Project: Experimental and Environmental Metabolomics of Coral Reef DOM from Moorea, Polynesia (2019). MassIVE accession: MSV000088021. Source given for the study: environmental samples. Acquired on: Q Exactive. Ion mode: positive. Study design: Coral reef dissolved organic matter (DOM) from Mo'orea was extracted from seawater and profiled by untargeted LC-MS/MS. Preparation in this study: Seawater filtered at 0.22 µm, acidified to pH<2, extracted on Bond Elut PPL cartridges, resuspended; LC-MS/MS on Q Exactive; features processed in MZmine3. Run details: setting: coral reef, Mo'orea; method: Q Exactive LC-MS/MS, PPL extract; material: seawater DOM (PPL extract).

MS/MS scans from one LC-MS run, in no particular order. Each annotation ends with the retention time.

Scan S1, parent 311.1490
83.0493/21 = C5H7O+
95.0856/19 = C7H11+
97.0649/20 = C6H9O+
105.0699/20 = C8H9+
107.0855/22 = C8H11+
109.0648/23 = C7H9O+
119.0856/23 = C9H11+ loss of C7H12O6
121.1012/21 = C9H13+ loss of C7H10O6
123.0804/20 = C8H11O+ loss of C8H12O5
133.1013/18 = C10H13+ loss of C6H10O6
145.1013/25 = C11H13+ loss of C5H10O6
159.1170/25 = C12H15+ loss of C4H8O6
173.0963/26 = C12H13O+ loss of C4H10O5
187.1118/34 = C13H15O+ loss of C3H8O5
191.1066/27 = C12H15O2+ loss of C4H8O4
205.1225/52 = C13H17O2+ loss of C3H6O4
215.1070/33 = C14H15O2+ loss of C2H8O4
219.1381/21 = C14H19O2+ loss of C2H4O4
229.1222/22 = C15H17O2+ loss of CH6O4
233.1173/100 = C14H17O3+ loss of C2H6O3
247.1328/41 = C15H19O3+ loss of CH2O2 + H2O
261.1109/20
265.1433/100 = C15H21O4+ loss of CH2O2
275.1264/24
275.1625/20
293.1368/34
293.1728/18
311.1474/39 = C16H23O6+ (precursor)
Result: C16H23O6+; most likely C16H22O6 as [M+H]+. No structure assigned. (p = 0.96). It comes off at 6.4 min.

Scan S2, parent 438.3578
81.0701/7 = C6H9+
93.0699/10 = C7H9+
95.0492/6 = C6H7O+
95.0856/8 = C7H11+
105.0700/7 = C8H9+
107.0856/8 = C8H11+
109.0650/8 = C7H9O+
109.1012/7 = C8H13+
119.0856/8 = C9H11+
121.1012/6 = C9H13+
123.0807/6 = C8H11O+
133.1013/8 = C10H13+
135.0806/6 = C9H11O+
159.1174/6 = C12H15+
325.1801/7
339.1948/7
343.1913/6
357.2068/11
375.2206/6
384.3256/12 = C26H42NO+ loss of 3 H2O
385.2018/12
402.3372/38 = C26H44NO2+ loss of 2 H2O
403.1732/10
403.2177/17
420.3475/100 = C26H46NO3+ loss of H2O
421.1777/11
421.2259/6
438.3579/15 = C26H48NO4+ (precursor)
Result: C26H48NO4+; most likely C26H47NO4 as [M+H]+. No structure assigned. (p = 0.96). It comes off at 8.2 min.

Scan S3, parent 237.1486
93.0699/31 = C7H9+ loss of C7H12O3
95.0855/29 = C7H11+ loss of C7H10O3
105.0699/27 = C8H9+ loss of C6H12O3
107.0856/45 = C8H11+ loss of C6H10O3
109.0649/26 = C7H9O+ loss of C7H12O2
109.1013/32 = C8H13+ loss of C6H8O3
111.1169/31 = C8H15+ loss of C6H6O3
119.0856/30 = C9H11+ loss of C5H10O3
121.1013/36 = C9H13+ loss of C5H8O3
131.0857/28 = C10H11+ loss of C4H10O3
133.1012/36 = C10H13+ loss of C4H8O3
135.0805/26 = C9H11O+ loss of C5H10O2
135.1169/24 = C10H15+ loss of C4H6O3
145.1012/30 = C11H13+ loss of C3H8O3
149.0962/25 = C10H13O+ loss of C4H8O2
149.1327/29 = C11H17+ loss of C3H4O3
159.1170/46 = C12H15+ loss of C2H6O3
161.0962/20
163.1117/23 = C11H15O+ loss of C3H6O2
173.1326/29 = C13H17+ loss of CH2O2 + H2O
177.0912/30
177.1275/53 = C12H17O+ loss of C2H4O2
179.1068/62 = C11H15O2+ loss of C3H6O
191.1431/62 = C13H19O+ loss of CH2O2
195.1381/29
205.1226/21
219.1382/80 = C14H19O2+ loss of H2O
237.1475/100 = C14H21O3+ (precursor)
Result: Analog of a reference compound (CC1=C(CCC(C)CC(=O)O)C2(C)CCCC(C)(C)C2C(=O)C1); mass difference -84.0939, -C6H12. Ion C14H21O3+, neutral C14H20O3. Treat the relationship as a lead only. It comes off at 8.4 min.

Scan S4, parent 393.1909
93.0699/34 = C7H9+
95.0492/33 = C6H7O+
95.0855/32 = C7H11+
105.0700/31 = C8H9+
107.0856/50 = C8H11+
109.0648/38 = C7H9O+
119.0856/37 = C9H11+
121.1013/30 = C9H13+
123.0805/31 = C8H11O+
133.1011/37 = C10H13+
135.0804/31 = C9H11O+
145.1014/36 = C11H13+
157.1013/42 = C12H13+
159.1171/33 = C12H15+
161.0960/30 = C11H13O+
171.1170/39 = C13H15+
173.0963/32 = C12H13O+
199.1119/32 = C14H15O+ loss of C7H14O6
269.1538/40 = C18H21O2+ loss of C3H8O5
283.1694/30 = C19H23O2+ loss of C2H6O5
297.1486/36 = C19H21O3+ loss of C2H8O4
311.1643/37 = C20H23O3+ loss of CH6O4
315.1595/36 = C19H23O4+ loss of C2H6O3
329.1748/55 = C20H25O4+ loss of CH2O2 + H2O
347.1862/34 = C20H27O5+ loss of CH2O2
357.1700/50 = C21H25O5+ loss of 2 H2O
375.1810/85 = C21H27O6+ loss of H2O
393.1919/100 = C21H29O7+ (precursor)
Result: Composition C21H29O7+; not identified further. (p = 1.00). It comes off at 6.8 min.

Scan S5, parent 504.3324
81.0337/3
81.0701/4 = C6H9+
82.0654/2
91.0542/3
93.0700/6 = C7H9+
95.0492/2
95.0856/2
105.0700/2
107.0856/2
109.0649/4
110.0965/95 = C7H12N+
119.0856/2
135.0805/2
161.0966/2
430.3323/6 = C27H44NO3+ loss of C2H2O3
468.3143/2
476.3358/2
486.3223/28 = C29H44NO5+ loss of H2O
504.3327/100 = C29H46NO6+ (precursor)
Result: Composition C29H46NO6+; not identified further. (p = 1.00). It comes off at 7.0 min.

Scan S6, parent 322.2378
93.0700/2
107.0857/2
111.0806/8 = C7H11O+
112.1122/37 = C7H14N+
135.0806/2
149.0597/2 = C9H9O2+ loss of C10H23NO
154.1228/52 = C9H16NO+ loss of C10H16O2
161.0964/2 = C11H13O+ loss of C8H19NO2
162.1005/2
171.1170/2
178.1219/2 = C11H16NO+ loss of C8H16O2
224.1654/2
241.1244/2
258.1551/2
259.1331/3
260.1642/4 = C16H22NO2+ loss of C3H10O
262.1474/3
276.1626/2
286.1493/2
287.1279/5
287.1643/5
290.1025/2
290.1403/2
304.1569/6
304.1938/2
305.1385/8
305.1751/5
322.2381/100 = C19H32NO3+ (precursor)
Result: Composition C19H32NO3+; not identified further. (p = 0.97). It comes off at 6.8 min.

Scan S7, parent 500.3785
83.0494/5 = C5H7O+
95.0855/6 = C7H11+
97.0649/5 = C6H9O+
99.0805/5 = C6H11O+
105.0699/5 = C8H9+
107.0856/7 = C8H11+
109.0649/7 = C7H9O+
109.1013/4 = C8H13+
111.0803/5 = C7H11O+
115.0755/16 = C6H11O2+
117.0911/100 = C6H13O2+
119.0493/7 = C8H7O+
119.0856/6 = C9H11+
121.1012/7 = C9H13+
123.0805/5 = C8H11O+
133.1012/6 = C10H13+
135.0806/4 = C9H11O+
159.1169/5 = C12H15+
161.0965/4 = C11H13O+
165.0917/5 = C10H13O2+
173.0963/5 = C12H13O+
175.1329/44 = C9H19O3+
177.0909/4 = C11H13O2+
192.1383/29 = C12H18NO+
233.1747/19 = C12H25O4+
447.2367/4
465.2080/4
483.3543/6 = C24H51O9+ loss of NH3
Result: Composition C24H54NO9+; not identified further. Likely class: Organooxygen compounds. (p = 1.00). It comes off at 7.9 min.

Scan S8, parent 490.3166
79.0546/2
81.0339/3
81.0701/4 = C6H9+
82.0654/2
91.0543/3
93.0700/6 = C7H9+
95.0492/4 = C6H7O+
95.0855/3
105.0699/3
107.0857/3
109.0649/3
110.0965/90 = C7H12N+
119.0856/3
121.0649/2
121.1015/2
123.0807/2
131.0855/2
133.1014/2
135.0805/3
150.1278/2
151.0756/3
161.0963/2
416.3166/8 = C26H42NO3+ loss of C2H2O3
454.2982/3
455.2076/2
462.3206/2
472.3066/36 = C28H42NO5+ loss of H2O
490.3170/100 = C28H44NO6+ (precursor)
Result: Composition C28H44NO6+; not identified further. (p = 1.00). It comes off at 6.9 min.

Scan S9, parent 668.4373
81.0702/8 = C6H9+
85.0649/6 = C5H9O+
88.0394/39 = C3H6NO2+
93.0700/12 = C7H9+
95.0492/7 = C6H7O+
95.0857/9 = C7H11+
105.0701/8 = C8H9+
107.0857/16 = C8H11+
109.0649/7 = C7H9O+
109.1013/6 = C8H13+
111.0805/11 = C7H11O+
119.0858/12 = C9H11+
121.1013/17 = C9H13+
131.0856/6 = C10H11+
133.1015/10 = C10H13+
135.0805/7 = C9H11O+
135.1169/6 = C10H15+
137.0962/8 = C9H13O+
145.1011/8 = C11H13+
147.1169/7 = C11H15+
155.1068/9 = C9H15O2+
161.0962/9 = C11H13O+
167.1072/6 = C10H15O2+
175.1478/9 = C13H19+
280.1912/8 = C16H26NO3+
298.2026/12
650.4247/18 = C36H60NO9+ loss of H2O
668.4379/100 = C36H62NO10+ (precursor)
Result: Composition C36H62NO10+; not identified further. (p = 0.99). It comes off at 8.1 min.

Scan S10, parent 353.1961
81.0701/53 = C6H9+
93.0700/60 = C7H9+
95.0857/52 = C7H11+
97.0650/100 = C6H9O+
105.0700/54 = C8H9+
107.0856/65 = C8H11+
109.0649/58 = C7H9O+
109.1014/58 = C8H13+
119.0856/76 = C9H11+
121.1015/55 = C9H13+
123.0806/49 = C8H11O+
133.1013/62 = C10H13+
145.1014/66 = C11H13+
147.1171/47 = C11H15+
149.0965/47 = C10H13O+
157.1015/48 = C12H13+ loss of C7H16O6
159.1170/52 = C12H15+ loss of C7H14O6
171.1165/53 = C13H15+ loss of C6H14O6
173.1327/52 = C13H17+ loss of C6H12O6
215.1073/49
257.1540/61 = C17H21O2+ loss of C2H8O4
271.1698/52 = C18H23O2+ loss of CH6O4
275.1647/50 = C17H23O3+ loss of C2H6O3
289.1798/45 = C18H25O3+ loss of CH2O2 + H2O
317.1752/81 = C19H25O4+ loss of 2 H2O
318.1780/57
335.1859/72 = C19H27O5+ loss of H2O
336.1888/59
Result: Composition C19H29O6+; not identified further. (p = 1.00). It comes off at 7.7 min.

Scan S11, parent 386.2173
121.1013/24 = C9H13+
203.1069/25 = C13H15O2+ loss of C6H17NO5
245.1176/30
245.1539/29 = C16H21O2+ loss of C3H11NO5
259.1333/27 = C16H19O3+ loss of C3H13NO4
269.1537/24 = C18H21O2+ loss of CH11NO5
273.1128/24 = C16H17O4+ loss of C3H15NO3
273.1489/39 = C17H21O3+ loss of C2H11NO4
277.1439/29 = C16H21O4+ loss of C3H11NO3
287.1644/64 = C18H23O3+ loss of CH9NO4
291.1230/39 = C16H19O5+ loss of C3H13NO2
291.1592/31 = C17H23O4+ loss of C2H9NO3
301.1436/25 = C18H21O4+ loss of CH11NO3
305.1386/41 = C17H21O5+ loss of C2H11NO2
305.1750/61 = C18H25O4+ loss of CH7NO3
309.1696/24 = C17H25O5+ loss of C2H7NO2
315.1593/44 = C19H23O4+ loss of H9NO3
319.1178/27
319.1541/33 = C18H23O5+ loss of CH9NO2
323.1490/45 = C17H23O6+ loss of C2H9NO
323.1856/29 = C18H27O5+ loss of CH5NO2
333.1700/89 = C19H25O5+ loss of 2 H2O + NH3
337.1278/40
337.1653/28 = C18H25O6+ loss of CH7NO
351.1433/60
351.1808/100 = C19H27O6+ loss of H2O + NH3
369.1543/34
369.1908/35 = C19H29O7+ loss of NH3
Result: C19H32NO7+; most likely C19H28O7 as [M+NH4]+. No structure assigned. (p = 0.90). It comes off at 6.9 min.

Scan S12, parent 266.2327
81.0702/3
95.0854/3
97.1014/9 = C7H13+ loss of C6H19NO4
99.0803/3
101.0962/4 = C6H13O+ loss of C7H19NO3
109.1011/3
115.1119/77 = C7H15O+ loss of C6H17NO3
117.0911/39 = C6H13O2+ loss of C7H19NO2
119.0855/3
133.1019/3
145.1014/3
147.1169/2
160.1205/2
168.1015/3
171.0809/3
173.1538/100 = C10H21O2+ loss of C3H11NO2
189.0915/3
189.1283/3
192.1367/3
203.1434/5
217.0871/3
231.1382/8
234.1499/4
248.1340/2
248.1714/7
248.2018/8
249.1494/12
249.2063/65 = C13H29O4+ loss of NH3
Result: C13H32NO4+; most likely C13H28O4 as [M+NH4]+. No structure assigned. Likely class: Organooxygen compounds. (p = 0.99). It comes off at 8.3 min.

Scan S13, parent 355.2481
81.0702/37 = C6H9+
83.0493/23 = C5H7O+
85.0650/29 = C5H9O+
93.0700/33 = C7H9+
95.0493/28 = C6H7O+
95.0856/56 = C7H11+
97.0649/23 = C6H9O+
105.0700/26 = C8H9+
107.0856/43 = C8H11+
109.0649/31 = C7H9O+
109.1013/58 = C8H13+
111.0806/25 = C7H11O+
113.0961/36 = C7H13O+
119.0856/37 = C9H11+
121.1012/45 = C9H13+
123.0805/32 = C8H11O+
133.1012/36 = C10H13+
135.1169/27 = C10H15+
137.0963/23 = C9H13O+
145.1012/24 = C11H13+
147.1169/29 = C11H15+
159.1172/24 = C12H15+ loss of C8H20O5
171.1169/23 = C13H15+ loss of C7H20O5
175.1483/27 = C13H19+ loss of C7H16O5
319.2274/25 = C20H31O3+ loss of 2 H2O
320.1571/32
337.2377/100 = C20H33O4+ loss of H2O
338.1677/31
Result: Composition C20H35O5+; not identified further. (p = 1.00). It comes off at 7.7 min.

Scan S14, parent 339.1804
81.0701/46 = C6H9+
93.0699/55 = C7H9+
95.0856/52 = C7H11+
105.0699/47 = C8H9+
107.0856/53 = C8H11+
109.0649/50 = C7H9O+
119.0856/56 = C9H11+
121.1012/50 = C9H13+
123.0805/55 = C8H11O+
133.1013/50 = C10H13+
135.0804/49 = C9H11O+
145.1013/49 = C11H13+ loss of C7H14O6
157.1013/47 = C12H13+ loss of C6H14O6
159.1171/51 = C12H15+ loss of C6H12O6
161.0964/44 = C11H13O+ loss of C7H14O5
163.1118/69 = C11H15O+ loss of C7H12O5
173.0963/46 = C12H13O+ loss of C6H14O5
175.1120/49 = C12H15O+ loss of C6H12O5
187.1119/45 = C13H15O+ loss of C5H12O5
191.1068/45 = C12H15O2+ loss of C6H12O4
215.1074/44
243.1381/53 = C16H19O2+ loss of C2H8O4
257.1541/72 = C17H21O2+ loss of CH6O4
261.1489/52 = C16H21O3+ loss of C2H6O3
275.1645/95 = C17H23O3+ loss of CH2O2 + H2O
303.1593/83 = C18H23O4+ loss of 2 H2O
321.1692/100 = C18H25O5+ loss of H2O
322.1719/60
Result: Composition C18H27O6+; not identified further. (p = 1.00). It comes off at 6.9 min.

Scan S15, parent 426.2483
95.0857/10 = C7H11+
101.0598/100 = C5H9O2+
107.0855/10 = C8H11+
109.0648/8 = C7H9O+
119.0855/11 = C9H11+
121.1013/11 = C9H13+
123.0805/8 = C8H11O+
133.1010/9 = C10H13+
145.1013/8 = C11H13+
157.1010/8 = C12H13+
257.1538/9
271.1341/9
285.1494/8
303.1600/11
313.1441/8 = C19H21O4+ loss of C3H15NO3
313.1811/9 = C20H25O3+ loss of C2H11NO4
327.1967/8 = C21H27O3+ loss of CH9NO4
331.1551/13 = C19H23O5+ loss of C3H13NO2
345.1707/14 = C20H25O5+ loss of C2H11NO2
345.2077/13
359.1479/10
363.1807/12 = C20H27O6+ loss of C2H9NO
373.1635/8
373.2026/18
377.1570/14
391.1753/20
391.2133/16
409.1830/28
Result: C22H36NO7+; most likely C22H32O7 as [M+NH4]+. No structure assigned. (p = 0.95). It comes off at 8.0 min.

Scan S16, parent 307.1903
95.0855/19 = C7H11+
105.0699/15 = C8H9+
107.0856/22 = C8H11+
109.0648/19 = C7H9O+ loss of C11H18O3
109.1013/24 = C8H13+ loss of C10H14O4
119.0856/22 = C9H11+ loss of C9H16O4
121.1012/17 = C9H13+ loss of C9H14O4
125.0961/14 = C8H13O+ loss of C10H14O3
133.1011/18 = C10H13+ loss of C8H14O4
135.0804/14
145.1012/21 = C11H13+ loss of C7H14O4
151.0754/15 = C9H11O2+ loss of C9H16O2
159.1170/21 = C12H15+ loss of C6H12O4
163.1118/14 = C11H15O+ loss of C7H12O3
171.1168/13 = C13H15+ loss of C5H12O4
173.0961/15 = C12H13O+ loss of C6H14O3
173.1325/14
187.1120/16 = C13H15O+ loss of C5H12O3
201.1275/15 = C14H17O+ loss of C4H10O3
215.1067/14
229.1225/16 = C15H17O2+ loss of C3H10O2
243.1744/14 = C17H23O+ loss of CH2O2 + H2O
247.1689/22 = C16H23O2+ loss of C2H4O2
261.1489/14 = C16H21O3+ loss of C2H6O
271.1693/29 = C18H23O2+ loss of 2 H2O
289.1447/17
289.1795/88 = C18H25O3+ loss of H2O
307.1905/100 = C18H27O4+ (precursor)
Result: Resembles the [M+H]+ spectrum of parthenolide (C=C1C(=O)OC2C1CCC(C)=CCCC1(C)OC21, m/z 249.1485); the precursor differs by +C3H6O. Likely C18H26O4, observed as [M+H]+. The formula is firmer than the structure. It comes off at 8.0 min.
